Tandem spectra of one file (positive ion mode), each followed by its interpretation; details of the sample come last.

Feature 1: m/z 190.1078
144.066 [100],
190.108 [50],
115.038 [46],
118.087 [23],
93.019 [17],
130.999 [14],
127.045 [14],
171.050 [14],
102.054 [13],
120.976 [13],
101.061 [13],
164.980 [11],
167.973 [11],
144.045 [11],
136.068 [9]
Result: Composition C8H16NO4+; not identified further. Estimated probability 0.98. RT = 2.6 min.
Annotated peaks: 93.019: C2H5O4+ loss of C6H11N; 101.061: C5H9O2+ loss of C3H7NO2; 102.054: C4H8NO2+ loss of C4H8O2; 115.038: C5H7O3+ loss of C3H9NO; 118.087: C5H12NO2+ loss of C3H4O2; 144.066: C6H10NO3+ loss of C2H6O; 190.108: C8H16NO4+ (precursor)

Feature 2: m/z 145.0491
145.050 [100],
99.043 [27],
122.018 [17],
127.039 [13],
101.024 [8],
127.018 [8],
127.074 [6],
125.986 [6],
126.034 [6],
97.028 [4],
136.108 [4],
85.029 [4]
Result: Composition C6H9O4+; not identified further. Estimated probability 0.99. RT = 2.6 min.
Annotated peaks: 85.029: C4H5O2+ loss of C2H4O2; 97.028: C5H5O2+ loss of CH4O2; 99.043: C5H7O2+ loss of CH2O2; 101.024: C4H5O3+ loss of C2H4O; 127.039: C6H7O3+ loss of H2O; 145.050: C6H9O4+ (precursor)

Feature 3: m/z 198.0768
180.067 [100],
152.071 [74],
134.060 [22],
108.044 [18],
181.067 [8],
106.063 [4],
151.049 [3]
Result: Ion C9H12NO4+, likely [M+H]+ of C9H11NO4; structure open. Estimated probability 0.96. RT = 2.7 min.
Annotated peaks: 108.044: C6H6NO+ loss of C3H6O3; 134.060: C8H8NO+ loss of CH2O2 + H2O; 152.071: C8H10NO2+ loss of CH2O2; 180.067: C9H10NO3+ loss of H2O
Ranked candidates for C9H11NO4 [M+H]+: 7% 2-[2-formyl-5-(hydroxymethyl)pyrrol-1-yl]propanoic acid, CC(C(=O)O)n1c(C=O)ccc1CO (in silico); 4% alapyridaine, CC(C(=O)[O-])[n+]1cc(O)ccc1CO; 89% none of these

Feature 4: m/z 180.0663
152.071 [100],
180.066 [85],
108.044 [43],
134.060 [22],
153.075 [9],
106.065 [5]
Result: Composition C9H10NO3+; not identified further. Estimated probability 1.00. RT = 2.7 min.
Annotated peaks: 106.065: C7H8N+ loss of C2H2O3; 108.044: C6H6NO+ loss of C3H4O2; 134.060: C8H8NO+ loss of CH2O2; 152.071: C8H10NO2+ loss of CO; 180.066: C9H10NO3+ (precursor)

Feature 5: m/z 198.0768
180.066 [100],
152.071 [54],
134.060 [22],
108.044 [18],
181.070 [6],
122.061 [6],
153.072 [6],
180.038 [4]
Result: Ion C9H12NO4+, likely [M+H]+ of C9H11NO4; structure open. Estimated probability 0.95. RT = 2.7 min.
Annotated peaks: 108.044: C6H6NO+ loss of C3H6O3; 122.061: C7H8NO+ loss of C2H4O3; 134.060: C8H8NO+ loss of CH2O2 + H2O; 152.071: C8H10NO2+ loss of CH2O2; 180.066: C9H10NO3+ loss of H2O
Ranked candidates for C9H11NO4 [M+H]+: 7% 2-[2-formyl-5-(hydroxymethyl)pyrrol-1-yl]propanoic acid, CC(C(=O)O)n1c(C=O)ccc1CO (in silico); 4% alapyridaine, CC(C(=O)[O-])[n+]1cc(O)ccc1CO; 89% none of these

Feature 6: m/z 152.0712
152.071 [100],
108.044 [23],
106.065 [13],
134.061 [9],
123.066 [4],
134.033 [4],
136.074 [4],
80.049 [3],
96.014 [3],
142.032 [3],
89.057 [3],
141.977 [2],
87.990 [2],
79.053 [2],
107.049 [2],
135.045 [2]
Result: Composition C8H10NO2+; not identified further. Estimated probability 1.00. RT = 2.7 min.
Annotated peaks: 80.049: C5H6N+ loss of C3H4O2; 106.065: C7H8N+ loss of CH2O2; 107.049: C7H7O+ loss of CH3NO; 108.044: C6H6NO+ loss of C2H4O; 134.061: C8H8NO+ loss of H2O; 135.045: C8H7O2+ loss of NH3; 152.071: C8H10NO2+ (precursor)
Ranked candidates for C8H11NO3 [M+H-H2O]+: 17% 1-(2-hydroxyethyl)-5-(hydroxymethyl)pyrrole-2-carbaldehyde, O=Cc1ccc(CO)n1CCO; 83% none of these

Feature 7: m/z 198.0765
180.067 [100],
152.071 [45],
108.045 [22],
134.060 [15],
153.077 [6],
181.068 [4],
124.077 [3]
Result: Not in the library, but it fragments like DIBOA (O=C1C(O)Oc2ccccc2N1O) offset by +16.0313 = +CH4. 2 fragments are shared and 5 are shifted. So [M+H]+ of C9H11NO4. The scaffold is a hypothesis. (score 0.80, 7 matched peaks). RT = 2.7 min.
Annotated peaks: 108.045: C6H6NO+ loss of C3H6O3; 124.077: C7H10NO+ loss of C2H2O3; 134.060: C8H8NO+ loss of CH2O2 + H2O; 152.071: C8H10NO2+ loss of CH2O2; 180.067: C9H10NO3+ loss of H2O

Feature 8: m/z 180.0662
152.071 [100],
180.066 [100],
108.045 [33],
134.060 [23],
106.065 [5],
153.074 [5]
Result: Composition C9H10NO3+; not identified further. Estimated probability 1.00. RT = 2.7 min.
Annotated peaks: 106.065: C7H8N+ loss of C2H2O3; 108.045: C6H6NO+ loss of C3H4O2; 134.060: C8H8NO+ loss of CH2O2; 152.071: C8H10NO2+ loss of CO; 180.066: C9H10NO3+ (precursor)

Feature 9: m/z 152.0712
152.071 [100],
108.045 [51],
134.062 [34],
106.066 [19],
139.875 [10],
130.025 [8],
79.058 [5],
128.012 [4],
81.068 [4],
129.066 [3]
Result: Composition C8H10NO2+; not identified further. Estimated probability 1.00. RT = 2.7 min.
Annotated peaks: 106.066: C7H8N+ loss of CH2O2; 108.045: C6H6NO+ loss of C2H4O; 134.062: C8H8NO+ loss of H2O; 152.071: C8H10NO2+ (precursor)
Ranked candidates for C8H11NO3 [M+H-H2O]+: 18% 1-(2-hydroxyethyl)-5-(hydroxymethyl)pyrrole-2-carbaldehyde, O=Cc1ccc(CO)n1CCO; 82% none of these

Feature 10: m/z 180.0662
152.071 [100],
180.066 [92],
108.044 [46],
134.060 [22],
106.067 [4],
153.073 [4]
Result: Composition C9H10NO3+; not identified further. Estimated probability 0.92. RT = 2.7 min.
Annotated peaks: 106.067: C7H8N+ loss of C2H2O3; 108.044: C6H6NO+ loss of C3H4O2; 134.060: C8H8NO+ loss of CH2O2; 152.071: C8H10NO2+ loss of CO; 180.066: C9H10NO3+ (precursor)

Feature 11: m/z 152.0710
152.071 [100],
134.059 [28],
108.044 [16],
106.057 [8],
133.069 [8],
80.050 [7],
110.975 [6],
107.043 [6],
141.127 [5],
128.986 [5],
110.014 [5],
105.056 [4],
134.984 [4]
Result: Ion C8H10NO2+, likely [M+H]+ of C8H9NO2; structure open. Estimated probability 0.93. RT = 2.8 min.
Annotated peaks: 80.050: C5H6N+ loss of C3H4O2; 105.056: C7H7N+•; 108.044: C6H6NO+ loss of C2H4O; 134.059: C8H8NO+ loss of H2O; 152.071: C8H10NO2+ (precursor)

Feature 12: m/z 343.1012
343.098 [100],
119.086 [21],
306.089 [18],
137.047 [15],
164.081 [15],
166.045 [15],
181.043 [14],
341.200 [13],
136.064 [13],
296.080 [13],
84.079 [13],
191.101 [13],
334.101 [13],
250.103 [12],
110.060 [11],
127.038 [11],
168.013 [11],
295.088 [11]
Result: Not annotated. RT = 3.0 min

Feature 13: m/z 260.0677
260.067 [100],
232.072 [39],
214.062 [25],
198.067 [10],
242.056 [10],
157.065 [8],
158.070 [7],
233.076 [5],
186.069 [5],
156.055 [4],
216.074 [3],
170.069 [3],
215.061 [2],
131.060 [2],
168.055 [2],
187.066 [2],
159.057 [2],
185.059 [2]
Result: Ion C12H10N3O4+, likely [M+H]+ of C12H9N3O4; structure open. Estimated probability 0.95. RT = 3.2 min.
Annotated peaks: 131.060: C8H7N2+; 156.055: C9H6N3+; 157.065: C11H9O+; 168.055: C10H6N3+ loss of C2H4O4; 198.067: C11H8N3O+ loss of CH2O3; 214.062: C11H8N3O2+ loss of CH2O2; 232.072: C11H10N3O3+ loss of CO; 242.056: C12H8N3O3+ loss of H2O; 260.067: C12H10N3O4+ (precursor)

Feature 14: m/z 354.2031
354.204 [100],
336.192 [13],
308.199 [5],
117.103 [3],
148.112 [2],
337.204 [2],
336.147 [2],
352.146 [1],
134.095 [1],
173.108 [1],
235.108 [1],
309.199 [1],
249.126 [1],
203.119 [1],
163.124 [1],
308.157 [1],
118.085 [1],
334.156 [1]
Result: Best ion formula, uncertain: C17H28N3O5+. Estimated probability 0.60. RT = 3.4 min.
Annotated peaks: 117.103: C5H13N2O+; 134.095: C9H12N+; 148.112: C10H14N+; 163.124: C10H15N2+; 173.108: C11H13N2+; 203.119: C12H15N2O+; 235.108: C12H15N2O3+; 249.126: C13H17N2O3+; 308.199: C16H26N3O3+ loss of CH2O2; 336.192: C17H26N3O4+ loss of H2O; 354.204: C17H28N3O5+ (precursor)

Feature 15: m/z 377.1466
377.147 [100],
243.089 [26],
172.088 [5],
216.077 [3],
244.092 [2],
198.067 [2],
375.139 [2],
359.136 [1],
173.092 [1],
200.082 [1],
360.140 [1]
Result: C17H20N4O6, seen as [M+H]+. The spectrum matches Riboflavin, Cc1cc2nc3c(=O)[nH]c(=O)nc-3n(CC(O)C(O)C(O)CO)c2cc1C (MSI level 2). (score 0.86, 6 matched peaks). RT = 3.7 min.
Annotated peaks: 172.088: C10H10N3+; 198.067: C11H8N3O+; 200.082: C11H10N3O+; 359.136: C17H19N4O5+ loss of H2O

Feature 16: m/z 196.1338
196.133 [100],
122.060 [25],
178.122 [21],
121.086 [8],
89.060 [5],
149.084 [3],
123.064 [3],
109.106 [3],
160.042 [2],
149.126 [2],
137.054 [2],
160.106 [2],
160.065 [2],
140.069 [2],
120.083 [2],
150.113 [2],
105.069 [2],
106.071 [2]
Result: Composition C11H18NO2+; not identified further. Estimated probability 0.99. RT = 3.7 min.
Annotated peaks: 105.069: C8H9+ loss of C3H9NO2; 122.060: C7H8NO+ loss of C4H10O; 149.084: C9H11NO+•; 178.122: C11H16NO+ loss of H2O; 196.133: C11H18NO2+ (precursor)

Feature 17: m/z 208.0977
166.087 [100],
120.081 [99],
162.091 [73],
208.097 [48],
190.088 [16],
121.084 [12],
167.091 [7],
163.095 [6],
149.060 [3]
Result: Putatively N-acetylphenylalanine (C11H13NO3, [M+H]+): CC(=O)NC(Cc1ccccc1)C(=O)O A positional isomer or stereoisomer could give the same spectrum. Class: Organic acids and derivatives > Carboxylic acids and derivatives. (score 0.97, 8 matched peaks). RT = 3.9 min.
Annotated peaks: 120.081: C8H10N+ phenylalanine immonium; 149.060: C9H9O2+ from *C(Cc1ccccc1)C(=O)O; 162.091: C10H12NO+ loss of CH2O2; 166.087: C9H12NO2+ loss of C2H2O; 190.088: C11H12NO2+ loss of H2O; 208.097: C11H14NO3+ (precursor)

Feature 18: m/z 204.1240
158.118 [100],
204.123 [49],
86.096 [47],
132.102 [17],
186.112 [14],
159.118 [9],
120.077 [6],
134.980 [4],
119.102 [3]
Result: Composition C9H18NO4+; not identified further. Likely class: Carboxylic acids and derivatives. Estimated probability 0.92. RT = 3.9 min.
Annotated peaks: 86.096: C5H12N+; 132.102: C6H14NO2+ loss of C3H4O2; 158.118: C8H16NO2+ loss of CH2O2; 186.112: C9H16NO3+ loss of H2O; 204.123: C9H18NO4+ (precursor)

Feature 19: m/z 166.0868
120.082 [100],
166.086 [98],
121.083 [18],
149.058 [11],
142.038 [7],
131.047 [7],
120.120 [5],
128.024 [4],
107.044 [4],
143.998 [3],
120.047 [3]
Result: Composition C9H12NO2+; not identified further. Possibly formed in the source. Estimated probability 1.00. RT = 3.9 min.
Annotated peaks: 120.082: C8H10N+ loss of CH2O2; 166.086: C9H12NO2+ (precursor)

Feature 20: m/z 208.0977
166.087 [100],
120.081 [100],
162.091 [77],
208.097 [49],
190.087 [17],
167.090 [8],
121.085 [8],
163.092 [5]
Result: [M+H]+ of N-acetylphenylalanine (C11H13NO3); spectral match. CC(=O)NC(Cc1ccccc1)C(=O)O. RT = 3.9 min.
Annotated peaks: 120.081: C8H10N+ phenylalanine immonium; 162.091: C10H12NO+ loss of CH2O2; 166.087: C9H12NO2+ loss of C2H2O; 190.087: C11H12NO2+ loss of H2O; 208.097: C11H14NO3+ (precursor)

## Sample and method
Organism or sample type: Mus musculus
Mass spectrometer: maXis
Sample metadata: treatment: saline, Streptococcus; material: liver
Data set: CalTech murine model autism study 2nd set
